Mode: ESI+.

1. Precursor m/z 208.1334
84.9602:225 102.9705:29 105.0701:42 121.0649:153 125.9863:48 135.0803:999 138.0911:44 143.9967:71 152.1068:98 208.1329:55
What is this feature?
Composition C12H18NO2+; not identified further. Observed at 277 s.

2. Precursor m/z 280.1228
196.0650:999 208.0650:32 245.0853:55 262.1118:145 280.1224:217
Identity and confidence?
Main product ions: 262.1118 C12H16N5S+, 245.0853 C12H13N4S+, 196.0650 C7H10N5S+. Likely formula C12H17N5OS ([M+H]+, ion C12H18N5OS+). Observed at 268 s.
Chance of each structure for C12H17N5OS [M+H]+: CSc1nc(NCC=C(C)CO)c2c(ncn2C)n1 19% | CSc1nc(NCC=C(C)CO)c2ncn(C)c2n1 (in silico) 6% | CSc1nc(N(C)CC=C(C)CO)c2[nH]cnc2n1 (in silico) 4% | none of these 71%

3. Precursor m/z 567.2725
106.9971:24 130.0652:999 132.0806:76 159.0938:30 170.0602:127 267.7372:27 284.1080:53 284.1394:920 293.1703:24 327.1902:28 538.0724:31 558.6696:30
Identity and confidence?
Fragments: 284.1394 C16H18N3O2+, 284.1080 C20H14NO+, 170.0602 C11H8NO+, 132.0806 C9H10N+, 130.0652 C9H8N+. Composition C32H35N6O4+; not identified further. Class: Carboxylic acids and derivatives. Observed at 245 s.

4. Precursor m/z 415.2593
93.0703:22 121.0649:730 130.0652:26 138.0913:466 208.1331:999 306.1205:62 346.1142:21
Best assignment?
Assigned ions: 208.1331 C12H18NO2+, 138.0913 C8H12NO+, 121.0649 C8H9O+. Composition C24H35N2O4+; not identified further. Class: Phenols. Observed at 240 s.

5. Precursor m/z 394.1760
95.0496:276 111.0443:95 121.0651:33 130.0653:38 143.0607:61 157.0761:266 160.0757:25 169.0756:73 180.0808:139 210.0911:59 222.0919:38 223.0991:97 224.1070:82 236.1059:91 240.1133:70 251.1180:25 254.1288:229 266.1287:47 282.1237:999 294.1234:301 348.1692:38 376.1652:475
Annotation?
Assigned ions: 376.1652 C22H22N3O3+, 294.1234 C17H16N3O2+, 282.1237 C16H16N3O2+. Likely formula C22H23N3O4 ([M+H]+, ion C22H24N3O4+). Observed at 271 s.

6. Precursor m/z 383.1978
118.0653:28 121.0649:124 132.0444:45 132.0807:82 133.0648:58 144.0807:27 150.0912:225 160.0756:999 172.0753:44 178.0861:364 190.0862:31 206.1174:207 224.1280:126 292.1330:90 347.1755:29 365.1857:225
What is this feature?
Assigned ions: 178.0861 C10H12NO2+, 160.0756 C10H10NO+, 150.0912 C9H12NO+. Likely formula C22H26N2O4 ([M+H]+, ion C22H27N2O4+). Observed at 294 s.

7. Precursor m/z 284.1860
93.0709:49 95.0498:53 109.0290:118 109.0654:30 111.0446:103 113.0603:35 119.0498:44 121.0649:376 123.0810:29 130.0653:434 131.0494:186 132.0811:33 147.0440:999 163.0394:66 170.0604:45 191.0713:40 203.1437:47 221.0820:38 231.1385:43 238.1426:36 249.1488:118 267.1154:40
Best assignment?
Fragment formulas: 147.0440 C9H7O2+, 121.0649 C8H9O+. Composition C15H26NO4+; not identified further. Observed at 281 s.

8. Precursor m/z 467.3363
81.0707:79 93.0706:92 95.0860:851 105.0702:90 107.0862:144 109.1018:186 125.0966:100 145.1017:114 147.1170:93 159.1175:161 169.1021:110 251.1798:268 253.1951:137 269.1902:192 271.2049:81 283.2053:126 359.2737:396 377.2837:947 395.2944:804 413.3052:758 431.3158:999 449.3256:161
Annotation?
Peaks explained: 431.3158 C27H43O4+, 413.3052 C27H41O3+, 395.2944 C27H39O2+, 377.2837 C27H37O+, 251.1798 C19H23+, 95.0860 C7H11+. Composition C27H47O6+; not identified further. Class: Steroids and steroid derivatives. Observed at 295 s.

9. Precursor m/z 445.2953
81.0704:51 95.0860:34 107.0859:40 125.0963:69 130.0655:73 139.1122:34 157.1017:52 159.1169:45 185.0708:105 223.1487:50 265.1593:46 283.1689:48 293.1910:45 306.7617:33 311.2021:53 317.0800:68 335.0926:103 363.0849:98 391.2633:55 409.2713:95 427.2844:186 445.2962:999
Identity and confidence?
Main product ions: 427.2844 C27H39O4+, 391.2633 C27H35O2+, 223.1487 C17H19+, 157.1017 C12H13+, 125.0963 C8H13O+, 81.0704 C6H9+. Composition C27H41O5+; not identified further. Observed at 272 s.

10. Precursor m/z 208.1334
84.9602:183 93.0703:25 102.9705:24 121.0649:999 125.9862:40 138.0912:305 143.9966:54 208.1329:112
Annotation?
Fragments: 138.0912 C8H12NO+, 121.0649 C8H9O+. Composition C12H18NO2+; not identified further. Class: Phenols. Observed at 246 s.

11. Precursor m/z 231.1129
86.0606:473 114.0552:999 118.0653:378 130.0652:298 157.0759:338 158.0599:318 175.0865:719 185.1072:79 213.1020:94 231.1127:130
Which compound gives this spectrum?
Peaks explained: 175.0865 C10H11N2O+, 118.0653 C8H8N+, 114.0552 C5H8NO2+, 86.0606 C4H8NO+. Composition C13H15N2O2+; not identified further. Class: Indoles and derivatives. Observed at 260 s.

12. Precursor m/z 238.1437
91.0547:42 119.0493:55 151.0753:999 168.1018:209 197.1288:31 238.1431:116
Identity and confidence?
Assigned ions: 168.1018 C9H14NO2+, 151.0753 C9H11O2+, 119.0493 C8H7O+, 91.0547 C7H7+. Likely formula C13H19NO3 ([M+H]+, ion C13H20NO3+). Class: Phenols. Observed at 243 s.
Chance of each structure for C13H19NO3 [M+H]+: CCCC(=O)NCCc1ccc(O)c(OC)c1 (in silico) 14% | COc1cc(CCNC(=O)C(C)C)ccc1O (in silico) 5% | none of these 81%

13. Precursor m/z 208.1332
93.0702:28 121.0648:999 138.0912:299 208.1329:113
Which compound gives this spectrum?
Assigned ions: 138.0912 C8H12NO+, 121.0648 C8H9O+. Composition C12H18NO2+; not identified further. Class: Phenols. Observed at 240 s.

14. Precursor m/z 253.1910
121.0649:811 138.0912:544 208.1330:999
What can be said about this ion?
Assigned ions: 208.1330 C12H18NO2+, 138.0912 C8H12NO+, 121.0649 C8H9O+. Composition C14H25N2O2+; not identified further. Class: Phenols. Observed at 238 s.

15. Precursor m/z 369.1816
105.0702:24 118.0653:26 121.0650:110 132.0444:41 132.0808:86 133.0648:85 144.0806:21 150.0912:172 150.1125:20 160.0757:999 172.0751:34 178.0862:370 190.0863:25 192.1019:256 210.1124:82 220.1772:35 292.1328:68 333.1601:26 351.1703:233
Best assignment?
Peaks explained: 351.1703 C21H23N2O3+, 192.1019 C11H14NO2+, 178.0862 C10H12NO2+, 160.0757 C10H10NO+, 150.0912 C9H12NO+, 121.0650 C8H9O+. Likely formula C21H24N2O4 ([M+H]+, ion C21H25N2O4+). Observed at 281 s.

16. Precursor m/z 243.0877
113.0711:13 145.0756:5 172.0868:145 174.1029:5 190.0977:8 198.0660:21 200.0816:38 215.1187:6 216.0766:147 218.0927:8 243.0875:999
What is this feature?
Losses: CHN (hydrogen cyanide) to 216.0766. lumichrome, C12H10N4O2, [M+H]+, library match (level 2). SMILES Cc1cc2nc3nc(O)nc(O)c3nc2cc1C. Belongs to Organoheterocyclic compounds > Pteridines and derivatives. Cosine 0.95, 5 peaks. Observed at 253 s.

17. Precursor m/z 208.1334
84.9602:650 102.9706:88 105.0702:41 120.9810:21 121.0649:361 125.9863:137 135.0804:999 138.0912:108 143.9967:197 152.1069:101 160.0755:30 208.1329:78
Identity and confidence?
Main product ions: 135.0804 C9H11O+, 121.0649 C8H9O+. Composition C12H18NO2+; not identified further. Observed at 282 s.

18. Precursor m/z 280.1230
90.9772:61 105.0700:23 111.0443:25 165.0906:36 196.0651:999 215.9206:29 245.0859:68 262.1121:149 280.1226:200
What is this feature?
Likely formula C12H17N5OS ([M+H]+, ion C12H18N5OS+). Observed at 279 s.
Chance of each structure for C12H17N5OS [M+H]+: CSc1nc(NCC=C(C)CO)c2c(ncn2C)n1 19% | CSc1nc(NCC=C(C)CO)c2ncn(C)c2n1 (in silico) 6% | CSc1nc(N(C)CC=C(C)CO)c2[nH]cnc2n1 (in silico) 4% | none of these 71%

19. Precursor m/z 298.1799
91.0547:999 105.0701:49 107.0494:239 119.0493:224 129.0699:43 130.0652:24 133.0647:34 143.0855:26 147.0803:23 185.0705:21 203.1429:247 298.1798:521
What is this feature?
Fragment formulas: 203.1429 C14H19O+, 129.0699 C10H9+, 119.0493 C8H7O+, 107.0494 C7H7O+, 105.0701 C8H9+, 91.0547 C7H7+. Composition C19H24NO2+; not identified further. Observed at 298 s.

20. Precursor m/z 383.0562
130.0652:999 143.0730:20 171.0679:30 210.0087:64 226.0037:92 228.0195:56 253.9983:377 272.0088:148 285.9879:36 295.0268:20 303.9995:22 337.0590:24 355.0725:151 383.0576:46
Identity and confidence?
Unassigned. Observed at 241 s.

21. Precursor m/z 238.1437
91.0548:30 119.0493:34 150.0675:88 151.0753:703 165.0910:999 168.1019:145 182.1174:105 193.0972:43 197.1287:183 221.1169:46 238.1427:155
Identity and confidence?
Assigned ions: 165.0910 C10H13O2+, 151.0753 C9H11O2+. Composition C13H20NO3+; not identified further. Class: Phenols. Observed at 248 s.

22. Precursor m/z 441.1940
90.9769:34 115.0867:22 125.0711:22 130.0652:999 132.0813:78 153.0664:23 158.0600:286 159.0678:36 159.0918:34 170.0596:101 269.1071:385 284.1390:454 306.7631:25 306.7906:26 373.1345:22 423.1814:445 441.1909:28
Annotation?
Fragment formulas: 423.1814 C26H23N4O2+, 284.1390 C16H18N3O2+, 269.1071 C19H13N2+, 170.0596 C11H8NO+, 158.0600 C10H8NO+, 130.0652 C9H8N+. Composition C26H25N4O3+; not identified further. Class: Carboxylic acids and derivatives. Observed at 237 s.

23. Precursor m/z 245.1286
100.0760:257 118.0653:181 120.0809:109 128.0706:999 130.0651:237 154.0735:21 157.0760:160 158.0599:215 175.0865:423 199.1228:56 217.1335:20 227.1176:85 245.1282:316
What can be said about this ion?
Assigned ions: 175.0865 C10H11N2O+, 128.0706 C6H10NO2+. Composition C14H17N2O2+; not identified further. Observed at 283 s.

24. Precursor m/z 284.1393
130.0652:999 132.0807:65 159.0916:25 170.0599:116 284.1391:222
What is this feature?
[M+H]+, C16H17N3O2, O=C1NC(Cc2c[nH]c3ccccc23)C(=O)N2CCCC12, cyclo(L-Trp-L-Pro) [level 2]. Class: Organic acids and derivatives > Carboxylic acids and derivatives. May be an in-source fragment of scan 22. Observed at 239 s.

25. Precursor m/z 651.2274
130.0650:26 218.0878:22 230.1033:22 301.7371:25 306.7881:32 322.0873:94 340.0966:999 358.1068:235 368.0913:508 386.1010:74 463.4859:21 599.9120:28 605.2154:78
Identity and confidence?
Not annotated. Observed at 242 s.

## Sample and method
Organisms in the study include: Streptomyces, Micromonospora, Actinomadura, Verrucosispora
MS platform: Q Exactive
Study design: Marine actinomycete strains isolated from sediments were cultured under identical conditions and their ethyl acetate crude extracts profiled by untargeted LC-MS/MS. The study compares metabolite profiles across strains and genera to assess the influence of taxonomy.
Strain: PTE-039
Time: 7 days
Medium: medium A1
Extract: ethyl acetate
Material: bacterial culture crude extract
Method: Q Exactive, C18, positive mode
Title: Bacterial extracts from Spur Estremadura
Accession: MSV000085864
